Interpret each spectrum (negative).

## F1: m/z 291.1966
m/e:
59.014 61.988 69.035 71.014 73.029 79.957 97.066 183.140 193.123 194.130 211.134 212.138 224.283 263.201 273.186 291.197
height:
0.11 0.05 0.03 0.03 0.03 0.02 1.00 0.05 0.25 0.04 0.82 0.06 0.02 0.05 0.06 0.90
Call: The ion is C18H27O3-. Estimated probability 0.99. Energy setting: 27.5.
Peaks:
- 59.014 = C2H3O2-
- 97.066 = C6H9O- loss of C12H18O2
- 183.140 = C11H19O2- loss of C7H8O
- 193.123 = C12H17O2- loss of C6H10O
- 211.134 = C12H19O3- loss of C6H8
- 273.186 = C18H25O2- loss of H2O
- 291.197 = C18H27O3- precursor

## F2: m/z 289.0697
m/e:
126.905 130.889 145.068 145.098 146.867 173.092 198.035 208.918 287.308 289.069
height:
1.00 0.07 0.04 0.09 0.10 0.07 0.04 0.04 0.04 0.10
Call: No confident match or formula. Energy setting: 27.5.

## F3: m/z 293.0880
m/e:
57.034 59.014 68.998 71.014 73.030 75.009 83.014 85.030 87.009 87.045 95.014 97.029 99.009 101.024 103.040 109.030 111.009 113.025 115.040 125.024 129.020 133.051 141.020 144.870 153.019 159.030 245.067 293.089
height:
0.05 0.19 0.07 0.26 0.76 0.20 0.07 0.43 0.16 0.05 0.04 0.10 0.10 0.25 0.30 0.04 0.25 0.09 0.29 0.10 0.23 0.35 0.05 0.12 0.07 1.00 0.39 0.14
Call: The ion is C11H17O9-. Estimated probability 1.00. Energy setting: 27.5.
Peaks:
- 57.034 = C3H5O-
- 59.014 = C2H3O2-
- 68.998 = C3HO2-
- 71.014 = C3H3O2-
- 73.030 = C3H5O2-
- 75.009 = C2H3O3-
- 83.014 = C4H3O2-
- 85.030 = C4H5O2-
- 87.009 = C3H3O3-
- 87.045 = C4H7O2-
- 95.014 = C5H3O2- loss of C6H14O7
- 97.029 = C5H5O2- loss of C6H12O7
- 99.009 = C4H3O3- loss of C7H14O6
- 101.024 = C4H5O3- loss of C7H12O6
- 103.040 = C4H7O3- loss of C7H10O6
- 109.030 = C6H5O2- loss of C5H12O7
- 111.009 = C5H3O3- loss of C6H14O6
- 113.025 = C5H5O3- loss of C6H12O6
- 115.040 = C5H7O3- loss of C6H10O6
- 125.024 = C6H5O3- loss of C5H12O6
- 129.020 = C5H5O4- loss of C6H12O5
- 133.051 = C5H9O4- loss of C6H8O5
- 141.020 = C6H5O4- loss of C5H12O5
- 153.019 = C7H5O4- loss of C4H12O5
- 159.030 = C6H7O5- loss of C5H10O4
- 245.067 = C10H13O7- loss of CH4O2
- 293.089 = C11H17O9- precursor

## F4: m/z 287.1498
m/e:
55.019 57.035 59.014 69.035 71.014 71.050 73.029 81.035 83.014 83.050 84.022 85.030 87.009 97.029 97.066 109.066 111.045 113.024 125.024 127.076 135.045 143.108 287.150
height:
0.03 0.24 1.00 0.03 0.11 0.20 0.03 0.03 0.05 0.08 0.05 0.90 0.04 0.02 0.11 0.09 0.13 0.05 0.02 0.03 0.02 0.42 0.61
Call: Likely formula C14H24O6 ([M-H]-, ion C14H23O6-). Estimated probability 0.97. Energy setting: 27.5.
Peaks:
- 57.035 = C3H5O-
- 59.014 = C2H3O2-
- 71.014 = C3H3O2-
- 71.050 = C4H7O-
- 83.014 = C4H3O2-
- 83.050 = C5H7O-
- 85.030 = C4H5O2-
- 97.066 = C6H9O- loss of C8H14O5
- 109.066 = C7H9O- loss of C7H14O5
- 111.045 = C6H7O2- loss of C8H16O4
- 113.024 = C5H5O3- loss of C9H18O3
- 143.108 = C8H15O2- loss of C6H8O4
- 287.150 = C14H23O6- precursor

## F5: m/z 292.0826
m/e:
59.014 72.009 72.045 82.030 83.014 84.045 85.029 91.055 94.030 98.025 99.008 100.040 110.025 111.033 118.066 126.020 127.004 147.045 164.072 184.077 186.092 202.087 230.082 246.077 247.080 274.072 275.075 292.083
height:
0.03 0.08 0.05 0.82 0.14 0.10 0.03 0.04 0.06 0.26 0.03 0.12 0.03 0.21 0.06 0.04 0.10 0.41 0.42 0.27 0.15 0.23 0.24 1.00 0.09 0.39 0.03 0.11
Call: The ion is C14H14NO6-. Likely class: Carboxylic acids and derivatives. Estimated probability 1.00. Energy setting: 27.5.
Peaks:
- 72.009 = C2H2NO2-
- 72.045 = C3H6NO-
- 82.030 = C4H4NO-
- 83.014 = C4H3O2-
- 84.045 = C4H6NO-
- 91.055 = C7H7-
- 94.030 = C5H4NO- loss of C9H10O5
- 98.025 = C4H4NO2- loss of C10H10O4
- 100.040 = C4H6NO2- loss of C10H8O4
- 111.033 = C5H5NO2-•
- 118.066 = C8H8N- loss of C6H6O6
- 126.020 = C5H4NO3- loss of C9H10O3
- 127.004 = C5H3O4- loss of C9H11NO2
- 147.045 = C9H7O2- loss of C5H7NO4
- 164.072 = C9H10NO2- loss of C5H4O4
- 184.077 = C12H10NO- loss of C2H4O5
- 186.092 = C12H12NO- loss of C2H2O5
- 202.087 = C12H12NO2- loss of C2H2O4
- 230.082 = C13H12NO3- loss of CH2O3
- 246.077 = C13H12NO4- loss of CH2O2
- 274.072 = C14H12NO5- loss of H2O
- 292.083 = C14H14NO6- precursor

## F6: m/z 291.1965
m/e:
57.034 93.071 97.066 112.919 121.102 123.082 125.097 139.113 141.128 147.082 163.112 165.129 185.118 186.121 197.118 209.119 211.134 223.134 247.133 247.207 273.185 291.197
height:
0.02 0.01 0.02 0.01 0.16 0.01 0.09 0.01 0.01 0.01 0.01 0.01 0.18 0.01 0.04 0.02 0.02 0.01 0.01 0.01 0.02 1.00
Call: The ion is C18H27O3-. Likely class: Fatty Acyls. Estimated probability 1.00. Energy setting: 27.5.
Peaks:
- 57.034 = C3H5O-
- 93.071 = C7H9- loss of C11H18O3
- 97.066 = C6H9O- loss of C12H18O2
- 121.102 = C9H13- loss of C9H14O3
- 123.082 = C8H11O- loss of C10H16O2
- 125.097 = C8H13O- loss of C10H14O2
- 141.128 = C9H17O- loss of C9H10O2
- 147.082 = C10H11O- loss of C8H16O2
- 185.118 = C10H17O3- loss of C8H10
- 197.118 = C11H17O3- loss of C7H10
- 209.119 = C12H17O3- loss of C6H10
- 211.134 = C12H19O3- loss of C6H8
- 223.134 = C13H19O3- loss of C5H8
- 247.207 = C17H27O- loss of CO2
- 291.197 = C18H27O3- precursor

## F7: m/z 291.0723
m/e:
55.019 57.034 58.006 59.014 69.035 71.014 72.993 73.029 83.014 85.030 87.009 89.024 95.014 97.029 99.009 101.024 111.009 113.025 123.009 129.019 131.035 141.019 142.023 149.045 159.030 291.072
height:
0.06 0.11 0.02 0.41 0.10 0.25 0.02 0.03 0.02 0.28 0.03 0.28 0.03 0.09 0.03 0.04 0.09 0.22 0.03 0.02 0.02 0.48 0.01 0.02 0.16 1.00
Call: Likely formula C11H16O9 ([M-H]-, ion C11H15O9-). Likely class: Organooxygen compounds. Estimated probability 1.00. Energy setting: 27.5.
Peaks:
- 55.019 = C3H3O-
- 57.034 = C3H5O-
- 59.014 = C2H3O2-
- 69.035 = C4H5O-
- 71.014 = C3H3O2-
- 72.993 = C2HO3-
- 73.029 = C3H5O2-
- 83.014 = C4H3O2-
- 85.030 = C4H5O2-
- 87.009 = C3H3O3-
- 89.024 = C3H5O3-
- 95.014 = C5H3O2- loss of C6H12O7
- 97.029 = C5H5O2- loss of C6H10O7
- 99.009 = C4H3O3- loss of C7H12O6
- 101.024 = C4H5O3- loss of C7H10O6
- 111.009 = C5H3O3- loss of C6H12O6
- 113.025 = C5H5O3- loss of C6H10O6
- 129.019 = C5H5O4- loss of C6H10O5
- 141.019 = C6H5O4- loss of C5H10O5
- 159.030 = C6H7O5- loss of C5H8O4
- 291.072 = C11H15O9- precursor

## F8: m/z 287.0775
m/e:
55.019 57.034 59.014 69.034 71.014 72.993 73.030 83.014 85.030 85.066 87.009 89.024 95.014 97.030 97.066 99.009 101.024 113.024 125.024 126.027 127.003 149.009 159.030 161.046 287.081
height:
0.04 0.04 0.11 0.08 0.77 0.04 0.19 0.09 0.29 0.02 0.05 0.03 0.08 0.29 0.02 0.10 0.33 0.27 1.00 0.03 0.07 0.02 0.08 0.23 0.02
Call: The ion is C12H15O8-. Estimated probability 1.00. Energy setting: 27.5.
Peaks:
- 55.019 = C3H3O-
- 57.034 = C3H5O-
- 59.014 = C2H3O2-
- 69.034 = C4H5O-
- 71.014 = C3H3O2-
- 73.030 = C3H5O2-
- 83.014 = C4H3O2-
- 85.030 = C4H5O2-
- 87.009 = C3H3O3-
- 95.014 = C5H3O2- loss of C7H12O6
- 97.030 = C5H5O2- loss of C7H10O6
- 99.009 = C4H3O3- loss of C8H12O5
- 101.024 = C4H5O3- loss of C8H10O5
- 113.024 = C5H5O3- loss of C7H10O5
- 125.024 = C6H5O3- loss of C6H10O5
- 127.003 = C5H3O4- loss of C7H12O4
- 159.030 = C6H7O5- loss of C6H8O3
- 161.046 = C6H9O5- loss of C6H6O3
- 287.081 = C12H15O8- precursor

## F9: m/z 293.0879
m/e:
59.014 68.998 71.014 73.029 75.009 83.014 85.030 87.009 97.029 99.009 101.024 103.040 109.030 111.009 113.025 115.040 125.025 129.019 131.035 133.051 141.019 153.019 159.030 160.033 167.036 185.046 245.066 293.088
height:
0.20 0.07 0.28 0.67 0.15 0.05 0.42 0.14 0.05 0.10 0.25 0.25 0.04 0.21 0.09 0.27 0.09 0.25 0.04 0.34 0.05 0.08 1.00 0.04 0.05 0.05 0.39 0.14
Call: The ion is C11H17O9-. Estimated probability 1.00. Energy setting: 27.5.
Peaks:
- 59.014 = C2H3O2-
- 68.998 = C3HO2-
- 71.014 = C3H3O2-
- 73.029 = C3H5O2-
- 75.009 = C2H3O3-
- 83.014 = C4H3O2-
- 85.030 = C4H5O2-
- 87.009 = C3H3O3-
- 97.029 = C5H5O2- loss of C6H12O7
- 99.009 = C4H3O3- loss of C7H14O6
- 101.024 = C4H5O3- loss of C7H12O6
- 103.040 = C4H7O3- loss of C7H10O6
- 109.030 = C6H5O2- loss of C5H12O7
- 111.009 = C5H3O3- loss of C6H14O6
- 113.025 = C5H5O3- loss of C6H12O6
- 115.040 = C5H7O3- loss of C6H10O6
- 125.025 = C6H5O3- loss of C5H12O6
- 129.019 = C5H5O4- loss of C6H12O5
- 131.035 = C5H7O4- loss of C6H10O5
- 133.051 = C5H9O4- loss of C6H8O5
- 141.019 = C6H5O4- loss of C5H12O5
- 153.019 = C7H5O4- loss of C4H12O5
- 159.030 = C6H7O5- loss of C5H10O4
- 167.036 = C8H7O4- loss of C3H10O5
- 185.046 = C8H9O5- loss of C3H8O4
- 245.066 = C10H13O7- loss of CH4O2
- 293.088 = C11H17O9- precursor

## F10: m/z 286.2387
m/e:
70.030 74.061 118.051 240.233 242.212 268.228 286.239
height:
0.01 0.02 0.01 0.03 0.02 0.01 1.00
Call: The ion is C16H32NO3-. Likely class: Carboxylic acids and derivatives. Estimated probability 1.00. Energy setting: 27.5.
Peaks:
- 70.030 = C3H4NO-
- 74.061 = C3H8NO-
- 118.051 = C4H8NO3- loss of C12H24
- 240.233 = C15H30NO- loss of CH2O2
- 286.239 = C16H32NO3- precursor

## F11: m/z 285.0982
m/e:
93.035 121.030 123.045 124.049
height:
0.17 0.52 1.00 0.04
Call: Likely formula C13H18O7 ([M-H]-, ion C13H17O7-). Estimated probability 0.93. Energy setting: 27.5.
Candidates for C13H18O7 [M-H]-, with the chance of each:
- 4% OCC1OC(OCc2cccc(O)c2)C(O)C(O)C1O
- 4% Gastrodin, OCc1ccc(OC2OC(CO)C(O)C(O)C2O)cc1
- 3% OCc1cccc(OC2C(O)OC(CO)C(O)C2O)c1
- 89% something else
Peaks:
- 93.035 = C6H5O- loss of C7H12O6
- 121.030 = C7H5O2- loss of C6H12O5
- 123.045 = C7H7O2- loss of C6H10O5

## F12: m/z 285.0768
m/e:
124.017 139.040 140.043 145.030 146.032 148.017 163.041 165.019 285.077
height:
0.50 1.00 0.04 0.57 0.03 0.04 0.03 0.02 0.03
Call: The ion is C16H13O5-. Estimated probability 1.00. Energy setting: 27.5.
Peaks:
- 124.017 = C6H4O3-•
- 139.040 = C7H7O3- loss of C9H6O2
- 145.030 = C9H5O2- loss of C7H8O3
- 285.077 = C16H13O5- precursor

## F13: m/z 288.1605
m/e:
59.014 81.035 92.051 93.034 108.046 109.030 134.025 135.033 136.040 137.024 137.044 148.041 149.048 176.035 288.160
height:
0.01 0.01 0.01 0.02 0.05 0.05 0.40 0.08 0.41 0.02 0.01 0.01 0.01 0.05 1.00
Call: Likely formula C17H23NO3 ([M-H]-, ion C17H22NO3-). Estimated probability 0.97. Energy setting: 27.5.
Peaks:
- 93.034 = C6H5O- loss of C11H17NO2
- 108.046 = C6H6NO- loss of C11H16O2
- 109.030 = C6H5O2- loss of C11H17NO
- 134.025 = C7H4NO2- loss of C10H18O
- 135.033 = C7H5NO2-•
- 136.040 = C7H6NO2- loss of C10H16O
- 137.024 = C7H5O3- loss of C10H17N
- 176.035 = C9H6NO3- loss of C8H16
- 288.160 = C17H22NO3- precursor

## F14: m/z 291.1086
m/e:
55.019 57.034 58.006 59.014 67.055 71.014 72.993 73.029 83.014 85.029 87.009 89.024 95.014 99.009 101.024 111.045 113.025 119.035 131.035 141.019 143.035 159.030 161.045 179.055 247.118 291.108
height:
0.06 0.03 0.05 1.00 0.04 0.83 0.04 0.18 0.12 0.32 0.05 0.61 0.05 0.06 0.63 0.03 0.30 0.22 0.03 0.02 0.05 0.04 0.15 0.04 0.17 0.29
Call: Likely formula C12H20O8 ([M-H]-, ion C12H19O8-). Likely class: Fatty Acyls. Estimated probability 0.99. Energy setting: 27.5.
Candidates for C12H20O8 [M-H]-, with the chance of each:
- 6% CC(=CCCOC1OC(CO)C(O)C(O)C1O)C(=O)O
- 4% O=C(O)CC=CCCOC1OC(CO)C(O)C(O)C1O (in silico)
- 90% something else
Peaks:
- 55.019 = C3H3O-
- 59.014 = C2H3O2-
- 67.055 = C5H7-
- 71.014 = C3H3O2-
- 72.993 = C2HO3-
- 73.029 = C3H5O2-
- 83.014 = C4H3O2-
- 85.029 = C4H5O2-
- 87.009 = C3H3O3-
- 89.024 = C3H5O3-
- 95.014 = C5H3O2- loss of C7H16O6
- 99.009 = C4H3O3- loss of C8H16O5
- 101.024 = C4H5O3- loss of C8H14O5
- 113.025 = C5H5O3- loss of C7H14O5
- 119.035 = C4H7O4- loss of C8H12O4
- 143.035 = C6H7O4- loss of C6H12O4
- 161.045 = C6H9O5- loss of C6H10O3
- 247.118 = C11H19O6- loss of CO2
- 291.108 = C12H19O8- precursor

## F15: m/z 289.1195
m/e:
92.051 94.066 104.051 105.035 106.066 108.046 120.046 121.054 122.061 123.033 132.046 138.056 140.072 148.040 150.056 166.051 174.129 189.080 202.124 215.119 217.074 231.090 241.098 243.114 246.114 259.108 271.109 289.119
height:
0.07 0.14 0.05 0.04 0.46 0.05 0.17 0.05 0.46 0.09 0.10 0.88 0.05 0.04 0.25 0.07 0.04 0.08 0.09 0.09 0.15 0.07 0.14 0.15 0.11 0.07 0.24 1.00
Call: The ion is C15H17N2O4-. Estimated probability 1.00. Energy setting: 27.5.
Peaks:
- 92.051 = C6H6N- loss of C9H11NO4
- 94.066 = C6H8N- loss of C9H9NO4
- 104.051 = C7H6N- loss of C8H11NO4
- 105.035 = C7H5O- loss of C8H12N2O3
- 106.066 = C7H8N- loss of C8H9NO4
- 108.046 = C6H6NO- loss of C9H11NO3
- 120.046 = C7H6NO- loss of C8H11NO3
- 122.061 = C7H8NO- loss of C8H9NO3
- 132.046 = C8H6NO- loss of C7H11NO3
- 138.056 = C7H8NO2- loss of C8H9NO2
- 140.072 = C7H10NO2- loss of C8H7NO2
- 148.040 = C8H6NO2- loss of C7H11NO2
- 150.056 = C8H8NO2- loss of C7H9NO2
- 166.051 = C8H8NO3- loss of C7H9NO
- 174.129 = C12H16N- loss of C3HNO4
- 202.124 = C13H16NO- loss of C2HNO3
- 215.119 = C13H15N2O- loss of C2H2O3
- 217.074 = C12H11NO3-•
- 241.098 = C14H13N2O2- loss of CH4O2
- 243.114 = C14H15N2O2- loss of CH2O2
- 246.114 = C14H16NO3- loss of HNCO
- 259.108 = C14H15N2O3- loss of CH2O
- 271.109 = C15H15N2O3- loss of H2O
- 289.119 = C15H17N2O4- precursor

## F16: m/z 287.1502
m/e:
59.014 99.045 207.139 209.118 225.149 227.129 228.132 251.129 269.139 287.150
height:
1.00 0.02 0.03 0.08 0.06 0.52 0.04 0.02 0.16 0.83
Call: The ion is C14H23O6-. Estimated probability 1.00. Energy setting: 27.5.
Peaks:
- 59.014 = C2H3O2-
- 209.118 = C12H17O3- loss of C2H6O3
- 225.149 = C13H21O3- loss of CH2O3
- 227.129 = C12H19O4- loss of C2H4O2
- 269.139 = C14H21O5- loss of H2O
- 287.150 = C14H23O6- precursor

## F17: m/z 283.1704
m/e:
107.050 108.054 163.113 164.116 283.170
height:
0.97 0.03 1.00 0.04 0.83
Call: Likely formula C19H24O2 ([M-H]-, ion C19H23O2-). Likely class: Benzene and substituted derivatives. Estimated probability 0.99. Energy setting: 27.5.
Candidates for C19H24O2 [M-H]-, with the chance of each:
- 47% Cc1ccc(O)c(Cc2cc(C)cc(C(C)(C)C)c2O)c1
- 53% something else
Peaks:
- 107.050 = C7H7O- loss of C12H16O
- 163.113 = C11H15O- loss of C8H8O
- 283.170 = C19H23O2- precursor

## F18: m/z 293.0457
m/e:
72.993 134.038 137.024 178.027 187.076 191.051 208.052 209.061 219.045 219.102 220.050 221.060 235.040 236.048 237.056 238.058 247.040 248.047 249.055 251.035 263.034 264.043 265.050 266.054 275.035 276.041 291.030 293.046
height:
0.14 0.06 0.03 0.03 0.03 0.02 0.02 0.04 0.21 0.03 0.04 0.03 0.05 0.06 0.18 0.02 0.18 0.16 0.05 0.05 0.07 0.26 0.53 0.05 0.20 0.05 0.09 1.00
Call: The ion is C17H9O5-. Estimated probability 1.00. Energy setting: 27.5.
Peaks:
- 72.993 = C2HO3-
- 209.061 = C14H9O2- loss of C3O3
- 236.048 = C15H8O3-•
- 237.056 = C15H9O3- loss of C2O2
- 265.050 = C16H9O4- loss of CO
- 293.046 = C17H9O5- precursor

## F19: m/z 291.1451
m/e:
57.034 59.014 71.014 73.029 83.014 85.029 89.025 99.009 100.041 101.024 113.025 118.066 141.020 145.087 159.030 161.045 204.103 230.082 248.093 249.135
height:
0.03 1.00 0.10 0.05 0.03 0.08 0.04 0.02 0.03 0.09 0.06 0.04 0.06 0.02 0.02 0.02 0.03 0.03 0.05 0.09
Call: Likely formula C13H24O7 ([M-H]-, ion C13H23O7-). Likely class: Fatty Acyls. Estimated probability 0.96. Energy setting: 27.5.
Peaks:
- 59.014 = C2H3O2-
- 71.014 = C3H3O2-
- 73.029 = C3H5O2-
- 85.029 = C4H5O2-
- 101.024 = C4H5O3- loss of C9H18O4
- 113.025 = C5H5O3- loss of C8H18O4
- 141.020 = C6H5O4- loss of C7H18O3
- 249.135 = C11H21O6- loss of C2H2O

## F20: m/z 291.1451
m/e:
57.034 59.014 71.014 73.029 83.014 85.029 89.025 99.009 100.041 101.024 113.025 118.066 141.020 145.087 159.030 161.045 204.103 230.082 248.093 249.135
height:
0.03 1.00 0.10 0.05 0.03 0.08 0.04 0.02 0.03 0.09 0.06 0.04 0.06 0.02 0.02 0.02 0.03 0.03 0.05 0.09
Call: Likely formula C13H24O7 ([M-H]-, ion C13H23O7-). Likely class: Fatty Acyls. Estimated probability 0.96. Energy setting: 27.5.
Peaks:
- 59.014 = C2H3O2-
- 71.014 = C3H3O2-
- 73.029 = C3H5O2-
- 85.029 = C4H5O2-
- 101.024 = C4H5O3- loss of C9H18O4
- 113.025 = C5H5O3- loss of C8H18O4
- 141.020 = C6H5O4- loss of C7H18O3
- 249.135 = C11H21O6- loss of C2H2O

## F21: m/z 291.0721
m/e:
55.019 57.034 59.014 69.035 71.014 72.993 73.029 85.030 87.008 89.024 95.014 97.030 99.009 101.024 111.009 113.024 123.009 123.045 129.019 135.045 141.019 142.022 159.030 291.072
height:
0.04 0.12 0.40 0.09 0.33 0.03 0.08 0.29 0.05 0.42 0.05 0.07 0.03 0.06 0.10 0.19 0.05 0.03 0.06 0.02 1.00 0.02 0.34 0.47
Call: Likely formula C11H16O9 ([M-H]-, ion C11H15O9-). Likely class: Organooxygen compounds. Estimated probability 1.00. Energy setting: 27.5.
Peaks:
- 57.034 = C3H5O-
- 59.014 = C2H3O2-
- 69.035 = C4H5O-
- 71.014 = C3H3O2-
- 73.029 = C3H5O2-
- 85.030 = C4H5O2-
- 87.008 = C3H3O3-
- 89.024 = C3H5O3-
- 95.014 = C5H3O2- loss of C6H12O7
- 97.030 = C5H5O2- loss of C6H10O7
- 101.024 = C4H5O3- loss of C7H10O6
- 111.009 = C5H3O3- loss of C6H12O6
- 113.024 = C5H5O3- loss of C6H10O6
- 129.019 = C5H5O4- loss of C6H10O5
- 141.019 = C6H5O4- loss of C5H10O5
- 159.030 = C6H7O5- loss of C5H8O4
- 291.072 = C11H15O9- precursor

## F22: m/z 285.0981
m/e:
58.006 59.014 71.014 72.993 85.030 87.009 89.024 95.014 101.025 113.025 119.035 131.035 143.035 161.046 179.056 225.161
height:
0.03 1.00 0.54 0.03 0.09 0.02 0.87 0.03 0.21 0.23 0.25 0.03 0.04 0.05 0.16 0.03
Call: Likely formula C13H18O7 ([M-H]-, ion C13H17O7-). Likely class: Organooxygen compounds. Estimated probability 1.00. Energy setting: 27.5.
Candidates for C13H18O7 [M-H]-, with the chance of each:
- 19% 2-hydroxybenzyl beta-d-glucopyranoside, OCC1OC(OCc2ccccc2O)C(O)C(O)C1O
- 3% OCC1OC(OCc2ccc(O)cc2)C(O)C(O)C1O
- 78% something else
Peaks:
- 59.014 = C2H3O2-
- 71.014 = C3H3O2-
- 85.030 = C4H5O2-
- 89.024 = C3H5O3- loss of C10H12O4
- 101.025 = C4H5O3- loss of C9H12O4
- 113.025 = C5H5O3- loss of C8H12O4
- 119.035 = C4H7O4- loss of C9H10O3
- 161.046 = C6H9O5- loss of C7H8O2
- 179.056 = C6H11O6- loss of C7H6O

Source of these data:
Species named by the depositors: Perilla frutescens
MS platform: Q Exactive
Study: Reference metabolome of Perilla frutescens, several tissues, redundant spectra removed
